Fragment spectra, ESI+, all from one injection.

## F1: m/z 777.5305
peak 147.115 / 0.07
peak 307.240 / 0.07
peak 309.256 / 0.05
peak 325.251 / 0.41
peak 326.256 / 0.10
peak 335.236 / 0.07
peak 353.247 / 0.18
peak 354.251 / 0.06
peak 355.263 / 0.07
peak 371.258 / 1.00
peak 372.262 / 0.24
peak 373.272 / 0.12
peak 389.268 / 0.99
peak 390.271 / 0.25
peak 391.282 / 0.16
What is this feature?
Ion formula C48H73O8+; adduct and structure open. Estimated probability 1.00. Retention 314 s.
Fragment ions: 147.115 = C11H15+; 307.240 = C23H31+; 309.256 = C23H33+; 325.251 = C23H33O+; 335.236 = C24H31O+; 353.247 = C24H33O2+; 355.263 = C24H35O2+; 371.258 = C24H35O3+; 373.272 = C24H37O3+; 389.268 = C24H37O4+; 391.282 = C24H39O4+

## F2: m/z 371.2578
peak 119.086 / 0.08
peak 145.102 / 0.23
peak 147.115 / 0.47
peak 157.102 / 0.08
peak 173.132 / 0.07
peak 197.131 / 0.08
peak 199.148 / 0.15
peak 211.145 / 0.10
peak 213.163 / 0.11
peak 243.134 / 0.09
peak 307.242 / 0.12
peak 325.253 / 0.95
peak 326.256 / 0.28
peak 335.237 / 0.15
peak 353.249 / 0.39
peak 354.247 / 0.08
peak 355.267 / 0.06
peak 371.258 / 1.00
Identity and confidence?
Ion formula C24H35O3+; adduct and structure open. Likely class: Steroids and steroid derivatives. Estimated probability 1.00. Retention 314 s.
Fragment ions: 119.086 = C9H11+; 145.102 = C11H13+; 147.115 = C11H15+; 173.132 = C13H17+; 197.131 = C15H17+; 199.148 = C15H19+; 211.145 = C16H19+; 213.163 = C16H21+; 243.134 = C16H19O2+; 307.242 = C23H31+ (loss of CH2O2 + H2O); 325.253 = C23H33O+ (loss of CH2O2); 335.237 = C24H31O+ (loss of 2 H2O); 353.249 = C24H33O2+ (loss of H2O); 371.258 = precursor

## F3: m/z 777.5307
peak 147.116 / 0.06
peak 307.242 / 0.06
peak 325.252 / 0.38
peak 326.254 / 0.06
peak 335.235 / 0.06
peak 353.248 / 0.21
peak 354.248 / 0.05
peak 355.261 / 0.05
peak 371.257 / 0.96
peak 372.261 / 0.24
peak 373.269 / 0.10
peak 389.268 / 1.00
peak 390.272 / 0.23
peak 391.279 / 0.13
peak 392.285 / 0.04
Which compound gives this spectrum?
Ion formula C48H73O8+; adduct and structure open. Likely class: Steroids and steroid derivatives. Estimated probability 1.00. Retention 315 s.
Fragment ions: 147.116 = C11H15+; 307.242 = C23H31+; 325.252 = C23H33O+; 335.235 = C24H31O+; 355.261 = C24H35O2+; 371.257 = C24H35O3+; 373.269 = C24H37O3+; 389.268 = C24H37O4+; 391.279 = C24H39O4+

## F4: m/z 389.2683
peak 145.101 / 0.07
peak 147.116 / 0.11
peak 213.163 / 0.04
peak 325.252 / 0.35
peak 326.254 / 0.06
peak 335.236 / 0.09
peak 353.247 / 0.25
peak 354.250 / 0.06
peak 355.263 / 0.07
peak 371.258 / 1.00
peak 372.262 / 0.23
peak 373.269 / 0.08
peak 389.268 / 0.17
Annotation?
Ion formula C24H37O4+; adduct and structure open. Estimated probability 1.00. Retention 315 s.
Fragment ions: 145.101 = C11H13+; 147.116 = C11H15+; 213.163 = C16H21+; 325.252 = C23H33O+ (loss of CH2O2 + H2O); 335.236 = C24H31O+ (loss of 3 H2O); 353.247 = C24H33O2+ (loss of 2 H2O); 371.258 = C24H35O3+ (loss of H2O); 389.268 = precursor

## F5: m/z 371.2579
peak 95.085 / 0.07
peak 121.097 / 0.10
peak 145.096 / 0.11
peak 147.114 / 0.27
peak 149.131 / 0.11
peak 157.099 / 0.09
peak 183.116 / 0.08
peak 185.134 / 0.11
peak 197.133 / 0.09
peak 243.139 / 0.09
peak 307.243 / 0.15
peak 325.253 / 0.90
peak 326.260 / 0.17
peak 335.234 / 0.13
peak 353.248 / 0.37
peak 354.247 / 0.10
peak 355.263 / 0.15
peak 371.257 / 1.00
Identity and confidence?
Ion formula C24H35O3+; adduct and structure open. Likely class: Steroids and steroid derivatives. Estimated probability 1.00. May be an in-source fragment of F1. Retention 316 s.
Fragment ions: 95.085 = C7H11+; 149.131 = C11H17+; 157.099 = C12H13+; 183.116 = C14H15+; 197.133 = C15H17+; 243.139 = C16H19O2+; 307.243 = C23H31+ (loss of CH2O2 + H2O); 325.253 = C23H33O+ (loss of CH2O2); 335.234 = C24H31O+ (loss of 2 H2O); 353.248 = C24H33O2+ (loss of H2O); 371.257 = precursor

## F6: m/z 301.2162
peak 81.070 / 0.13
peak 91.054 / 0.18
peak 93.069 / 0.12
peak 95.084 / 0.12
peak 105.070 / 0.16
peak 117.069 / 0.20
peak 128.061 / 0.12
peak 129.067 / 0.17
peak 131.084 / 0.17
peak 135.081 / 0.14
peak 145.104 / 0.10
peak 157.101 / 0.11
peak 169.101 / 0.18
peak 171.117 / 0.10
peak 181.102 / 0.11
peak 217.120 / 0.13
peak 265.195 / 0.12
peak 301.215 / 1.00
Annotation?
Ion formula C20H29O2+; adduct and structure open. Estimated probability 1.00. Retention 317 s.
Fragment ions: 81.070 = C6H9+; 91.054 = C7H7+; 93.069 = C7H9+; 95.084 = C7H11+; 105.070 = C8H9+; 117.069 = C9H9+; 131.084 = C10H11+; 135.081 = C9H11O+; 157.101 = C12H13+; 169.101 = C13H13+; 171.117 = C13H15+; 217.120 = C14H17O2+ (loss of C6H12); 265.195 = C20H25+ (loss of 2 H2O); 301.215 = precursor

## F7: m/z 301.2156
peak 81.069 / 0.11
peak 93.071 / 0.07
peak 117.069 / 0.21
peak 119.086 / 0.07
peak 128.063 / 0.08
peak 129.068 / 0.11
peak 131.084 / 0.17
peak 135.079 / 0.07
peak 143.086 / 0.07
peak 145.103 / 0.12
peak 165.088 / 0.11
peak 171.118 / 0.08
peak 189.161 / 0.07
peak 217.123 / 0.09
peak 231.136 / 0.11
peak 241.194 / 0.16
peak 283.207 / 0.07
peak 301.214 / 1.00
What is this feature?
Ion formula C20H29O2+; adduct and structure open. Estimated probability 1.00. Retention 318 s.
Structure candidates for C20H30O3 [M+H-H2O]+, most likely first: CCCCCC=CCC=CC1C(C2CCCC(=O)O2)CC2OC21: 0.06; other: 0.94
Fragment ions: 81.069 = C6H9+; 93.071 = C7H9+; 117.069 = C9H9+; 119.086 = C9H11+; 129.068 = C10H9+; 131.084 = C10H11+; 135.079 = C9H11O+; 143.086 = C11H11+; 165.088 = C10H13O2+; 189.161 = C14H21+; 217.123 = C14H17O2+ (loss of C6H12); 231.136 = C15H19O2+ (loss of C5H10); 241.194 = C18H25+ (loss of C2H4O2); 283.207 = C20H27O+ (loss of H2O); 301.214 = precursor

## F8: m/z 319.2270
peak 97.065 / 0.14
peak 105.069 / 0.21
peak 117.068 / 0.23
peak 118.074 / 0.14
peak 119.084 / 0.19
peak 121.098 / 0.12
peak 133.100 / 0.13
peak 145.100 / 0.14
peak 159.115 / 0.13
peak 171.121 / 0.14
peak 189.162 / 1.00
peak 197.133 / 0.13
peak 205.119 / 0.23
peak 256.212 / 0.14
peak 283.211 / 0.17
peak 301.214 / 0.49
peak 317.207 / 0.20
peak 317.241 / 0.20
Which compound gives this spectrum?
Ion formula C20H31O3+; adduct and structure open. Estimated probability 0.99. Retention 318 s.
Fragment ions: 97.065 = C6H9O+; 105.069 = C8H9+; 117.068 = C9H9+; 119.084 = C9H11+; 133.100 = C10H13+; 145.100 = C11H13+; 159.115 = C12H15+; 189.162 = C14H21+; 205.119 = C13H17O2+; 301.214 = C20H29O2+ (loss of H2O)

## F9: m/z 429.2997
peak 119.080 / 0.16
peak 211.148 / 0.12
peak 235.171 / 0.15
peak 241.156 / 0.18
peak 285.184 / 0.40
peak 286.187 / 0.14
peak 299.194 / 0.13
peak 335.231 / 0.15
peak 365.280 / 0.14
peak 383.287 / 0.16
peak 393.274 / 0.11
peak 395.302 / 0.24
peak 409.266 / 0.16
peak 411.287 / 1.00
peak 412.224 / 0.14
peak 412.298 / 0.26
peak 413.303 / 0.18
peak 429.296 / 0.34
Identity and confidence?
Ion formula C27H41O4+; adduct and structure open. Estimated probability 0.94. Retention 319 s.
Fragment ions: 211.148 = C16H19+; 241.156 = C17H21O+; 285.184 = C19H25O2+; 335.231 = C24H31O+ (loss of C3H10O3); 365.280 = C26H37O+ (loss of CH2O2 + H2O); 393.274 = C27H37O2+ (loss of 2 H2O); 411.287 = C27H39O3+ (loss of H2O); 429.296 = precursor

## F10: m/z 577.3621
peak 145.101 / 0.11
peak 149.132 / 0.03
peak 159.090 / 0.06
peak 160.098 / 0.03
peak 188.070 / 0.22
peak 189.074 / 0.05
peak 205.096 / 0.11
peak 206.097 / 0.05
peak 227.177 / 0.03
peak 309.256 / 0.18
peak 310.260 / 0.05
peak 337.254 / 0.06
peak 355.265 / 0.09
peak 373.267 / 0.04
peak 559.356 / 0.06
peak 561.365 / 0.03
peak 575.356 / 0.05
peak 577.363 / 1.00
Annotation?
C35H49N2O5+; most likely C35H48N2O5 as [M+H]+. No structure assigned. Estimated probability 0.91. Retention 320 s.
Structure candidates for C35H48N2O5 [M+H]+, most likely first: CC(CCC(=O)NC(Cc1c[nH]c2ccccc12)C(=O)O)C1CCC2C3CCC4CC(O)CCC4(C)C3CC(=O)C12C (in silico): 0.16; CC(CCC(=O)NC(Cc1c[nH]c2ccccc12)C(=O)O)C1CCC2C3C(=O)CC4CC(O)CCC4(C)C3CCC12C: 0.10; other: 0.74
Fragment ions: 145.101 = C11H13+; 149.132 = C11H17+; 159.090 = C10H11N2+; 160.098 = C7H14NO3+; 188.070 = C11H10NO2+; 205.096 = C11H13N2O2+; 227.177 = C17H23+; 309.256 = C23H33+; 355.265 = C24H35O2+

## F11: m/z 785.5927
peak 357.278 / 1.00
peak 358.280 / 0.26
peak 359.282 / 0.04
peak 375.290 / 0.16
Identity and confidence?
Ion formula C48H81O8+; adduct and structure open. Estimated probability 1.00. Retention 323 s.
Fragment ions: 357.278 = C24H37O2+; 375.290 = C24H39O3+

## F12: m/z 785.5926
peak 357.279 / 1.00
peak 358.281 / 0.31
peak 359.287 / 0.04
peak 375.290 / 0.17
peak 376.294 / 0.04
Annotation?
Ion formula C48H81O8+; adduct and structure open. Estimated probability 1.00. Retention 324 s.
Fragment ions: 357.279 = C24H37O2+; 375.290 = C24H39O3+

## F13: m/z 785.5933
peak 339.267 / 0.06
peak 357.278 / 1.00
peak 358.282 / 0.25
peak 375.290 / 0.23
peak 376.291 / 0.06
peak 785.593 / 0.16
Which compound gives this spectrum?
Ion formula C48H81O8+; adduct and structure open. Estimated probability 1.00. Retention 327 s.
Fragment ions: 339.267 = C24H35O+; 357.278 = C24H37O2+; 375.290 = C24H39O3+; 785.593 = precursor

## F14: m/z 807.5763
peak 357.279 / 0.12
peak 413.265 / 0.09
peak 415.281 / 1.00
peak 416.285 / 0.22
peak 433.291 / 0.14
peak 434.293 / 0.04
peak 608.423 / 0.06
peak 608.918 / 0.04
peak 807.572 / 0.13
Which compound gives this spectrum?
Ion formula C48H80NaO8+; adduct and structure open. Estimated probability 1.00. Retention 327 s.
Fragment ions: 357.279 = C24H37O2+; 807.572 = precursor

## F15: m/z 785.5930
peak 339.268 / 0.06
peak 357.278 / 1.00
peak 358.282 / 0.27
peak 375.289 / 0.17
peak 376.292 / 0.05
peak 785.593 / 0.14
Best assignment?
Ion formula C48H81O8+; adduct and structure open. Likely class: Steroids and steroid derivatives. Estimated probability 1.00. Retention 328 s.
Fragment ions: 339.268 = C24H35O+; 357.278 = C24H37O2+; 375.289 = C24H39O3+; 785.593 = precursor

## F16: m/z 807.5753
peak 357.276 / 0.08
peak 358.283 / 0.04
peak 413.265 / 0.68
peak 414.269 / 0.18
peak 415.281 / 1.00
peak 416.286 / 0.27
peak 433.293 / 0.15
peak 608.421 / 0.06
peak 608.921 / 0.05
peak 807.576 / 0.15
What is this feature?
Ion formula C48H80NaO8+; adduct and structure open. Likely class: Steroids and steroid derivatives. Estimated probability 1.00. Retention 328 s.

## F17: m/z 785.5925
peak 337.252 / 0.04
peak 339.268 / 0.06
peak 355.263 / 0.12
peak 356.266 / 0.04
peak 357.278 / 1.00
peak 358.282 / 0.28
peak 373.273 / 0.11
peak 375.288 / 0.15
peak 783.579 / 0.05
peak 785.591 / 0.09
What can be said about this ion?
Ion formula C48H81O8+; adduct and structure open. Estimated probability 1.00. Retention 329 s.
Fragment ions: 337.252 = C24H33O+; 339.268 = C24H35O+; 355.263 = C24H35O2+; 357.278 = C24H37O2+; 373.273 = C24H37O3+; 375.288 = C24H39O3+; 785.591 = precursor

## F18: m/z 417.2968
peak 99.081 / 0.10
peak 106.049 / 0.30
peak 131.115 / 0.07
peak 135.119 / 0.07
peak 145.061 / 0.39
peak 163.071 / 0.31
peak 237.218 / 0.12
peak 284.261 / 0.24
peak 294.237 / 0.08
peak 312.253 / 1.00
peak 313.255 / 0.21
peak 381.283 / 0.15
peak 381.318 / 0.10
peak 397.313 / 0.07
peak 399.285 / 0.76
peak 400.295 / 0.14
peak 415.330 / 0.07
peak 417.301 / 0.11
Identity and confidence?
C21H41N2O6+; most likely C21H40N2O6 as [M+H]+. No structure assigned. Estimated probability 0.94. Retention 340 s.
Structure candidates for C21H40N2O6 [M+H]+, most likely first: CCCCCCCCCCCCCC(O)CC(=O)NCC(=O)NC(CO)C(=O)O (in silico): 0.20; CC(C)CCCCCCCCCCC(O)CC(=O)NCC(=O)NC(CO)C(=O)O (in silico): 0.04; other: 0.76
Fragment ions: 99.081 = C6H11O+; 106.049 = C3H8NO3+; 145.061 = C5H9N2O3+; 163.071 = C5H11N2O4+; 237.218 = C16H29O+; 312.253 = C18H34NO3+; 399.285 = C21H39N2O5+ (loss of H2O)

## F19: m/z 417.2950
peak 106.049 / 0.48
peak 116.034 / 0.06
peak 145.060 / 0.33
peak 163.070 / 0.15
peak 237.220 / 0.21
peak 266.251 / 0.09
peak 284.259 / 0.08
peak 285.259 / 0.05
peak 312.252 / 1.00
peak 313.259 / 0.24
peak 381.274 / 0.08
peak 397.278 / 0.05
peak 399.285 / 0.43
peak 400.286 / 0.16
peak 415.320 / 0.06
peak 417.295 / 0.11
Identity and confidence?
C21H41N2O6+; most likely C21H40N2O6 as [M+H]+. No structure assigned. Likely class: Carboxylic acids and derivatives. Estimated probability 0.97. Retention 343 s.
Structure candidates for C21H40N2O6 [M+H]+, most likely first: CCCCCCCCCCCCCC(O)CC(=O)NCC(=O)NC(CO)C(=O)O (in silico): 0.20; CC(C)CCCCCCCCCCC(O)CC(=O)NCC(=O)NC(CO)C(=O)O (in silico): 0.04; other: 0.76
Fragment ions: 106.049 = C3H8NO3+; 116.034 = C4H6NO3+; 145.060 = C5H9N2O3+; 163.070 = C5H11N2O4+; 237.220 = C16H29O+; 284.259 = C17H34NO2+; 312.252 = C18H34NO3+; 381.274 = C21H37N2O4+ (loss of 2 H2O); 399.285 = C21H39N2O5+ (loss of H2O); 417.295 = precursor

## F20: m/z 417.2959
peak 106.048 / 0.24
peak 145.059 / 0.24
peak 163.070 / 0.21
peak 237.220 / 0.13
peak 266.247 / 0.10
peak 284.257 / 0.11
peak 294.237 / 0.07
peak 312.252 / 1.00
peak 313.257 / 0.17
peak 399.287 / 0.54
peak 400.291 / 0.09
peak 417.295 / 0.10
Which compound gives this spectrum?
C21H41N2O6+; most likely C21H40N2O6 as [M+H]+. No structure assigned. Likely class: Carboxylic acids and derivatives. Estimated probability 0.98. Retention 344 s.
Structure candidates for C21H40N2O6 [M+H]+, most likely first: CCCCCCCCCCCCCC(O)CC(=O)NCC(=O)NC(CO)C(=O)O (in silico): 0.20; CC(C)CCCCCCCCCCC(O)CC(=O)NCC(=O)NC(CO)C(=O)O (in silico): 0.04; other: 0.76
Fragment ions: 106.048 = C3H8NO3+; 145.059 = C5H9N2O3+; 163.070 = C5H11N2O4+; 237.220 = C16H29O+; 266.247 = C17H32NO+; 284.257 = C17H34NO2+; 312.252 = C18H34NO3+; 417.295 = precursor

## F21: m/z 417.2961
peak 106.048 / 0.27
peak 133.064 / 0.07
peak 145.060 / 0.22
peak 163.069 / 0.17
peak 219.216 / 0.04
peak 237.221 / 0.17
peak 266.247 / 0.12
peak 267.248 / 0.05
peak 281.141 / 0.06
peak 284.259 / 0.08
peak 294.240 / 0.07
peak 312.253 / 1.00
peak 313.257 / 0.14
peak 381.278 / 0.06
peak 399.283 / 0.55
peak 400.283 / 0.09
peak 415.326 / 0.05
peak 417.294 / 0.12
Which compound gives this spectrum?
C21H41N2O6+; most likely C21H40N2O6 as [M+H]+. No structure assigned. Estimated probability 0.96. Retention 345 s.
Structure candidates for C21H40N2O6 [M+H]+, most likely first: CCCCCCCCCCCCCC(O)CC(=O)NCC(=O)NC(CO)C(=O)O (in silico): 0.20; CC(C)CCCCCCCCCCC(O)CC(=O)NCC(=O)NC(CO)C(=O)O (in silico): 0.04; other: 0.76
Fragment ions: 106.048 = C3H8NO3+; 133.064 = C9H9O+; 145.060 = C5H9N2O3+; 163.069 = C5H11N2O4+; 237.221 = C16H29O+; 266.247 = C17H32NO+; 284.259 = C17H34NO2+; 294.240 = C18H32NO2+; 312.253 = C18H34NO3+; 399.283 = C21H39N2O5+ (loss of H2O); 417.294 = precursor

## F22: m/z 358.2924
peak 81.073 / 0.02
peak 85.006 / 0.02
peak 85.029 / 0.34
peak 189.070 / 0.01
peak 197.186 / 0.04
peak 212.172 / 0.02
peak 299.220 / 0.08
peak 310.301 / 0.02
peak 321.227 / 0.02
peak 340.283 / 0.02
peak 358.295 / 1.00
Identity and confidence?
Level 3: CAR 13:0 | C20H39NO4 | [M+H]+. The spectrum gives chain length, not branching or attachment site. Retention 345 s.
Fragment ions: 85.029 = C4H5O2+; 299.220 = C17H31O4+ (loss of C3H9N); 340.283 = C20H38NO3+ (loss of H2O); 358.295 = precursor

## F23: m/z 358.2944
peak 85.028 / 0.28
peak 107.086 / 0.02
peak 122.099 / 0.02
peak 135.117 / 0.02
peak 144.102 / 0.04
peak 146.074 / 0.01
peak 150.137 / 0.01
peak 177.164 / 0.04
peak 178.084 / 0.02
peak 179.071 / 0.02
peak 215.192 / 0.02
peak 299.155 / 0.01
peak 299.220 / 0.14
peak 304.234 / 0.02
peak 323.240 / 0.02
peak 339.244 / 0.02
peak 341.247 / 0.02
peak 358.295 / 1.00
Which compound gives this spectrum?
Level 3: CAR 13:0 | C20H39NO4 | [M+H]+. Retention 347 s.
Fragment ions: 85.028 = C4H5O2+; 107.086 = C8H11+; 135.117 = C10H15+; 144.102 = C7H14NO2+; 177.164 = C13H21+; 299.220 = C17H31O4+ (loss of C3H9N); 358.295 = precursor

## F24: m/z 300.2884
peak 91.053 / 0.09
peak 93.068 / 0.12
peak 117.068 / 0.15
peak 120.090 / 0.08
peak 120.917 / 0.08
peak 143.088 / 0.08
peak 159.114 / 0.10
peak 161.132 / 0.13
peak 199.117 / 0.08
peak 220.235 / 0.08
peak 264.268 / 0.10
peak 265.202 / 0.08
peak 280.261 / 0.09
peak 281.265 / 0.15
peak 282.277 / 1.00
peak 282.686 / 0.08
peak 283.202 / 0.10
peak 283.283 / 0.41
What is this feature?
Ion formula C18H38NO2+; adduct and structure open. Estimated probability 0.99. Retention 348 s.
Fragment ions: 91.053 = C7H7+; 93.068 = C7H9+; 161.132 = C12H17+; 264.268 = C18H34N+ (loss of 2 H2O); 282.277 = C18H36NO+ (loss of H2O)

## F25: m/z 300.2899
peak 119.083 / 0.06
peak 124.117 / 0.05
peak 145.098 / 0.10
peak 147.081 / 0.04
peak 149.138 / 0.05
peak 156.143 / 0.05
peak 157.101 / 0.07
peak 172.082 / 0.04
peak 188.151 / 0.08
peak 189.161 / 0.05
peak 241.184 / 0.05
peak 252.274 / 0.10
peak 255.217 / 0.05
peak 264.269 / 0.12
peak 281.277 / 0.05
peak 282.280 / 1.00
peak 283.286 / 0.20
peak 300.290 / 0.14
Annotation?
Ion formula C18H38NO2+; adduct and structure open. Estimated probability 1.00. Retention 348 s.
Fragment ions: 119.083 = C9H11+; 264.269 = C18H34N+ (loss of 2 H2O); 282.280 = C18H36NO+ (loss of H2O); 300.290 = precursor

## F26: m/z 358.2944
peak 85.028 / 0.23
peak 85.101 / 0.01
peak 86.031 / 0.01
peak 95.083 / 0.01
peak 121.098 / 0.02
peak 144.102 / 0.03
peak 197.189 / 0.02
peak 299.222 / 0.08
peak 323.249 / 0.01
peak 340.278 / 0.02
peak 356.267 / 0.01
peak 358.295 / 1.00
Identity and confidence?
[M+H]+ of CAR 13:0, C20H39NO4 (rule-based lipid annotation). Retention 349 s.
Fragment ions: 85.028 = C4H5O2+; 85.101 = C6H13+; 144.102 = C7H14NO2+; 197.189 = C13H25O+; 299.222 = C17H31O4+ (loss of C3H9N); 358.295 = precursor

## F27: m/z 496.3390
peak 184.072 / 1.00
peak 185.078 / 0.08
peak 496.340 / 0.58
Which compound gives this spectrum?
Ion formula C24H51NO7P+; adduct and structure open. Estimated probability 0.99. Retention 350 s.
Fragment ions: 184.072 = C5H15NO4P+; 496.340 = precursor

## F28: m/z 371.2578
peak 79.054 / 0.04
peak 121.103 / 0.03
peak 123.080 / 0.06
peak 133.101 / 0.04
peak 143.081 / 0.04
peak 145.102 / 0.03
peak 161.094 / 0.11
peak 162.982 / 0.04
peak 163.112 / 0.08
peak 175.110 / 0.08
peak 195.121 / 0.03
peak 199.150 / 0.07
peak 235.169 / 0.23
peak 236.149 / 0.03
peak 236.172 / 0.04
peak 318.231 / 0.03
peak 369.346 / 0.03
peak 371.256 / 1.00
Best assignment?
Ion formula C24H35O3+; adduct and structure open. Estimated probability 0.95. Retention 352 s.
Fragment ions: 79.054 = C6H7+; 123.080 = C8H11O+; 133.101 = C10H13+; 161.094 = C11H13O+; 163.112 = C11H15O+; 175.110 = C12H15O+; 235.169 = C15H23O2+; 371.256 = precursor

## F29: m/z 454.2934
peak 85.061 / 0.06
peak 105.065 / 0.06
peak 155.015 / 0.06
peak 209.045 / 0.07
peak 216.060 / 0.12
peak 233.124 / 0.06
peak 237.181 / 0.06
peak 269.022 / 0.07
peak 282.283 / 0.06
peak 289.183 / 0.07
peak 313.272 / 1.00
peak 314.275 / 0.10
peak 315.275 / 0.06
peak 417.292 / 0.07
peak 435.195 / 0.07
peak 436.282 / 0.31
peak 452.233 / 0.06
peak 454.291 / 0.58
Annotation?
Level 3: LPE 16:0 | C21H44NO7P | [M+H]+. Retention 353 s.
Fragment ions: 216.060 = C5H15NO6P+; 237.181 = C15H25O2+; 313.272 = C19H37O3+; 436.282 = C21H43NO6P+ (loss of H2O); 454.291 = precursor

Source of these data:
Organism or sample type: Homo sapiens
Instrument: maXis
Study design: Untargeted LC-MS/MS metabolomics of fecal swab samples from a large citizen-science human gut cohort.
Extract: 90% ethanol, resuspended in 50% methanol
Clinical group: unhealthy (not otherwise specified)
Material: feces
Dataset: AmericanGut3K dataset
MassIVE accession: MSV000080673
